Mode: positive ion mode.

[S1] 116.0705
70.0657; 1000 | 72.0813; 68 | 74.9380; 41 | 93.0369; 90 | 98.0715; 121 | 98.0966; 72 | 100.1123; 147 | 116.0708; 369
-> Best structure, with high confidence: Proline, O=C(O)C1CCCN1 (C5H9NO2, [M+H]+). Class: Carboxylic acids and derivatives. tR 16.9 min.
Chance of each structure for C5H9NO2 [M+H]+: 0.93 Proline, O=C(O)C1CCCN1; 0.07 none of these
Peak assignments: 116.0708 precursor; 72.0813 C4H10N+ loss of CO2; 70.0657 C4H8N+ pyrrolinium (proline/pyrrolidine immonium)

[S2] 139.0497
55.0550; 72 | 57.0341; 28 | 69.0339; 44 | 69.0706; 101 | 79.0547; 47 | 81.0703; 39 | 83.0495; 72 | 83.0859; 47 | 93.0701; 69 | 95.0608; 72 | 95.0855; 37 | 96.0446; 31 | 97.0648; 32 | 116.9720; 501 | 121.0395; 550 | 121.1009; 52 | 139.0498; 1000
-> Ion C6H7N2O2+, likely [M+H]+ of C6H6N2O2; structure open. tR 16.9 min.
Chance of each structure for C6H6N2O2 [M+H]+: 0.09 Urocanic acid, O=C(O)C=Cc1cnc[nH]1; 0.07 2-aminonicotinic acid, Nc1ncccc1C(=O)O; 0.04 Nicoxamat, O=C(NO)c1cccnc1; 0.80 none of these
Peak assignments: 139.0498 precursor; 121.0395 C6H5N2O+ loss of H2O; 96.0446 C5H6NO+ loss of HNCO; 95.0608 C5H7N2+ loss of CO2; 83.0495 C5H7O+ loss of CN2O; 69.0339 C4H5O+ loss of C2H2N2O; 57.0341 C3H5O+ loss of C3H2N2O; 55.0550 C4H7+ loss of C2N2O2

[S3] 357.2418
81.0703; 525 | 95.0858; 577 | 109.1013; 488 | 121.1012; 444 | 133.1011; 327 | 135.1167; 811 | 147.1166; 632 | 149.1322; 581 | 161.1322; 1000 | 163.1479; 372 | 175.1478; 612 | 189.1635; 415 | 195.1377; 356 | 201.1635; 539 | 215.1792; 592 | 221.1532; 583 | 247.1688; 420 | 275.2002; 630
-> Precursor ion composition C23H33O3+; no structure assigned. tR 17.0 min.
Peak assignments: 275.2002 C18H27O2+ loss of C5H6O; 247.1688 C16H23O2+; 221.1532 C14H21O2+; 215.1792 C16H23+; 201.1635 C15H21+; 195.1377 C12H19O2+; 189.1635 C14H21+; 175.1478 C13H19+; 163.1479 C12H19+; 161.1322 C12H17+; 149.1322 C11H17+; 147.1166 C11H15+; 135.1167 C10H15+; 133.1011 C10H13+; 121.1012 C9H13+; 109.1013 C8H13+; 95.0858 C7H11+; 81.0703 C6H9+

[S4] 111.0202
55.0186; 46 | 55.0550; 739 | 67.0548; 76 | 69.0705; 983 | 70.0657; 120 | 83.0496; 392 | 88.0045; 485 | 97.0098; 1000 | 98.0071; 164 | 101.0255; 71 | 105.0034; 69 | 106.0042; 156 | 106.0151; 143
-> No annotation. tR 17.0 min.

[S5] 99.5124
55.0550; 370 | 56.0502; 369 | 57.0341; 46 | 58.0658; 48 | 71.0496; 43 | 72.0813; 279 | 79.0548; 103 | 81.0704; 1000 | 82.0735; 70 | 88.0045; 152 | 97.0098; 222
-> No annotation. tR 17.0 min.

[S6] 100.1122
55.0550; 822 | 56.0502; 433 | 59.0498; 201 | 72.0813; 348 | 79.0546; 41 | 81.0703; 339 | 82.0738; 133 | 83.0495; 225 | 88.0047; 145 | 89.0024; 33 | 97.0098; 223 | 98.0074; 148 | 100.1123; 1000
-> Ion C6H14N+, likely [M+H]+ of C6H13N; structure open. tR 17.0 min.
Peak assignments: 100.1123 precursor; 72.0813 C4H10N+ loss of C2H4; 56.0502 C3H6N+ loss of C3H8; 55.0550 C4H7+ loss of C2H7N

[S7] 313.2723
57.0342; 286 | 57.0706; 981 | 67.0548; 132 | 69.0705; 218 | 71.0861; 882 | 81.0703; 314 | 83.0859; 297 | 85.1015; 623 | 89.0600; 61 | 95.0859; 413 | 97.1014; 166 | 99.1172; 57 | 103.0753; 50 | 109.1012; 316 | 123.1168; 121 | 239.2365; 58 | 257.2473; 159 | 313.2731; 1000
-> Lipid MG 16:0 (C19H38O4, [M+H-H2O]+); chains and positions are not fixed. tR 17.1 min.
Peak assignments: 313.2731 precursor; 257.2473 C16H33O2+ loss of C3H4O; 239.2365 C16H31O+ loss of C3H6O2; 123.1168 C9H15+; 109.1012 C8H13+; 103.0753 C5H11O2+; 99.1172 C7H15+; 97.1014 C7H13+; 95.0859 C7H11+; 85.1015 C6H13+; 83.0859 C6H11+; 81.0703 C6H9+; 71.0861 C5H11+; 69.0705 C5H9+; 67.0548 C5H7+; 57.0706 C4H9+; 57.0342 C3H5O+

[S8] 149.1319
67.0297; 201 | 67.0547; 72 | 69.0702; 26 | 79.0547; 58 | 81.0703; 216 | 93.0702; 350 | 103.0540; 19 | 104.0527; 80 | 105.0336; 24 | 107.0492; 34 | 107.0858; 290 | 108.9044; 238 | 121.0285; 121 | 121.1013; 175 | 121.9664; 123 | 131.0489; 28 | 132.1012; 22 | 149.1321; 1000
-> Ion formula C11H17+; adduct and structure open. tR 17.1 min.
Peak assignments: 149.1321 precursor; 121.1013 C9H13+ loss of C2H4; 107.0858 C8H11+ loss of C3H6; 93.0702 C7H9+ loss of C4H8; 81.0703 C6H9+ loss of C5H8; 79.0547 C6H7+ loss of C5H10; 69.0702 C5H9+ loss of C6H8; 67.0547 C5H7+ loss of C6H10

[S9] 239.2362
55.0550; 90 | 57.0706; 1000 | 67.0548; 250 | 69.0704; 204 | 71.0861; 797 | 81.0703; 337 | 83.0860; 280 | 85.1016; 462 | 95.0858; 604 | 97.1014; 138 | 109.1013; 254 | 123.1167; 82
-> Ion formula C16H31O+; adduct and structure open. Class: Fatty Acyls. tR 17.1 min.
Peak assignments: 123.1167 C9H15+; 109.1013 C8H13+; 97.1014 C7H13+; 95.0858 C7H11+; 85.1016 C6H13+; 83.0860 C6H11+; 81.0703 C6H9+; 71.0861 C5H11+; 69.0704 C5H9+; 67.0548 C5H7+; 57.0706 C4H9+; 55.0550 C4H7+

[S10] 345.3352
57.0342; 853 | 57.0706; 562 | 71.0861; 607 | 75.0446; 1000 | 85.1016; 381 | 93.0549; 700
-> Lipid MG O-18:0 (C21H44O3, [M+H]+); chains and positions are not fixed. tR 17.1 min.
Peak assignments: 93.0549 C3H9O3+; 85.1016 C6H13+; 75.0446 C3H7O2+; 71.0861 C5H11+; 57.0706 C4H9+; 57.0342 C3H5O+

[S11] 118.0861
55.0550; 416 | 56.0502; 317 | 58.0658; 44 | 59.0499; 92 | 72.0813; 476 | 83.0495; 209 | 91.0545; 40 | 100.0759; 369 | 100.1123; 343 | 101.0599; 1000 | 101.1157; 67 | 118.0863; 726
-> Formula C5H11NO2, ion [M+H]+. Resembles 5-aminopentanoate (NCCCCC(=O)O) but not peak for peak; possibly an isomer. Alternative with the same formula: 3-Amino-2,2-dimethylpropanoic acid (CC(C)(CN)C(=O)O). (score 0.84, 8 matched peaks). tR 17.1 min.
Peak assignments: 118.0863 precursor; 101.0599 C5H9O2+ loss of NH3; 100.0759 C5H10NO+ loss of H2O; 83.0495 C5H7O+ loss of H2O + NH3; 72.0813 C4H10N+ loss of CH2O2; 59.0499 C3H7O+ loss of C2H5NO; 58.0658 C3H8N+ loss of C2H4O2; 56.0502 C3H6N+ loss of C2H6O2; 55.0550 C4H7+ loss of CH5NO2

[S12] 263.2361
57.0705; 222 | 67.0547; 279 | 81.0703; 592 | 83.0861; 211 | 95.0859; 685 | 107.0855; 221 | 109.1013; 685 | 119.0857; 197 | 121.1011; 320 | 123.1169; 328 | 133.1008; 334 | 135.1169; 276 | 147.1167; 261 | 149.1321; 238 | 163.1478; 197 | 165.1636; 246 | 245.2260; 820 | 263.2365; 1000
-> Ion formula C18H31O+; adduct and structure open. Class: Fatty Acyls. tR 17.1 min.
Peak assignments: 263.2365 precursor; 245.2260 C18H29+ loss of H2O; 165.1636 C12H21+ loss of C6H10O; 163.1478 C12H19+; 149.1321 C11H17+; 147.1167 C11H15+; 135.1169 C10H15+; 133.1008 C10H13+; 123.1169 C9H15+; 121.1011 C9H13+; 119.0857 C9H11+; 109.1013 C8H13+; 107.0855 C8H11+; 95.0859 C7H11+; 83.0861 C6H11+; 81.0703 C6H9+; 67.0547 C5H7+; 57.0705 C4H9+

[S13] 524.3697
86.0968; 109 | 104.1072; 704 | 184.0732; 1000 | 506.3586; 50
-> lysophosphatidylcholine; LPC 18:0; C26H54NO7P; [M+H]+. tR 17.1 min.
Peak assignments: 506.3586 C26H53NO6P+ loss of H2O; 184.0732 C5H15NO4P+; 104.1072 C5H14NO+; 86.0968 C5H12N+

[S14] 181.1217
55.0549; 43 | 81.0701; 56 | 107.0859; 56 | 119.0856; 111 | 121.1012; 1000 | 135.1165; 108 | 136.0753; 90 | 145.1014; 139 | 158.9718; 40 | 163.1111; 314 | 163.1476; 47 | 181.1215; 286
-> Ion formula C11H17O2+; adduct and structure open. tR 17.1 min.
Peak assignments: 181.1215 precursor; 163.1111 C11H15O+ loss of H2O; 145.1014 C11H13+ loss of 2 H2O; 135.1165 C10H15+ loss of CH2O2; 121.1012 C9H13+ loss of C2H4O2; 119.0856 C9H11+ loss of C2H6O2; 107.0859 C8H11+ loss of C3H6O2; 81.0701 C6H9+; 55.0549 C4H7+

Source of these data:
Organism or sample type: Mus musculus
This injection: treatment: high-fat diet
Dataset: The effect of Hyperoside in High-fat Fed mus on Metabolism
